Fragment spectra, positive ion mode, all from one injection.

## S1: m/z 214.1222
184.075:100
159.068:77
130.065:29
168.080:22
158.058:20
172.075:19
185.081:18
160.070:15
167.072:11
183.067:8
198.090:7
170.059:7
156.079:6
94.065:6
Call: Precursor ion composition C14H16NO+; no structure assigned. Retention 4.5 min.
Annotated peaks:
94.065 = C6H8N+
130.065 = C9H8N+
156.079 = C11H10N+
168.080 = C12H10N+
170.059 = C11H8NO+
172.075 = C11H10NO+
184.075 = C12H10NO+
198.090 = C13H12NO+

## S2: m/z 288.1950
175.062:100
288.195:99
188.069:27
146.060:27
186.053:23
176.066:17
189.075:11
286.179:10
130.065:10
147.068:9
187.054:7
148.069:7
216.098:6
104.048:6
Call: Ion formula C18H26NO2+; adduct and structure open. Likely class: Quinolines and derivatives. Retention 7.9 min.
Annotated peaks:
104.048 = C7H6N+
130.065 = C9H8N+
146.060 = C9H8NO+
188.069 = C11H10NO2+
288.195 = precursor

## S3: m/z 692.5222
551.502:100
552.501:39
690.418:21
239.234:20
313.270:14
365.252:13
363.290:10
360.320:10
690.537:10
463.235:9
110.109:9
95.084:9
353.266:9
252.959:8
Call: phosphatidylethanolamine; PE 32:0; C37H74NO8P; [M+H]+. Only the total of carbons and double bonds is known. Retention 8.5 min.
Annotated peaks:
95.084 = C7H11+
313.270 = C19H37O3+
353.266 = C21H37O4+
363.290 = C23H39O3+
551.502 = C35H67O4+

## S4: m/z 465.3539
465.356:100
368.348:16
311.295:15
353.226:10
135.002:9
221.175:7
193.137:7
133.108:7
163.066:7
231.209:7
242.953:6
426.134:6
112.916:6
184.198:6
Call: Not annotated. Retention 8.5 min.

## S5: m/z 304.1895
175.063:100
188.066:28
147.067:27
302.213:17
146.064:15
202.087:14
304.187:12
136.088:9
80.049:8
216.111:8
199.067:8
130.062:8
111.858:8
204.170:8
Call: Ion formula C18H26NO3+; adduct and structure open. Likely class: Quinolines and derivatives. Retention 10.3 min.
Annotated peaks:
80.049 = C5H6N+
202.087 = C12H12NO2+
304.187 = precursor

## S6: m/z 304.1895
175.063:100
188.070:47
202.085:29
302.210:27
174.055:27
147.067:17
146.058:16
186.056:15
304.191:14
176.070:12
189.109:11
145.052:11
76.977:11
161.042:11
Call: Ion formula C18H26NO3+; adduct and structure open. Retention 10.3 min.
Annotated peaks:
146.058 = C9H8NO+
174.055 = C10H8NO2+
176.070 = C10H10NO2+
188.070 = C11H10NO2+
202.085 = C12H12NO2+
304.191 = precursor

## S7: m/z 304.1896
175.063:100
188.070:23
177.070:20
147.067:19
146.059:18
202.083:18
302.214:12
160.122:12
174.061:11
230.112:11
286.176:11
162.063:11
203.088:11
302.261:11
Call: Ion formula C18H26NO3+; adduct and structure open. Likely class: Quinolines and derivatives. Retention 11.4 min.
Annotated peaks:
146.059 = C9H8NO+
188.070 = C11H10NO2+

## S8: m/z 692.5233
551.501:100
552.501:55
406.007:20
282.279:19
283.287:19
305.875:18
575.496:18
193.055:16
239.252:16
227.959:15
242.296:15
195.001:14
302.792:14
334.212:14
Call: Fragments are those of a phosphatidylethanolamine. Mass fits PE 32:0, C37H74NO8P, as [M+H]+. Sum composition; the individual chains are not resolved. Retention 13.3 min.
Annotated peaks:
282.279 = C18H36NO+
334.212 = C16H33NO4P+
551.501 = C35H67O4+

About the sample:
Organism: Pseudomonas aeruginosa
Mass spectrometer: maXis
Preparation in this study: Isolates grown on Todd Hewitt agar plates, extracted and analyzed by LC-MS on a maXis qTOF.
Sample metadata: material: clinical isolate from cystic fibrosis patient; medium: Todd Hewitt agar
Data set: CF Strains Todd Hewitt Agar
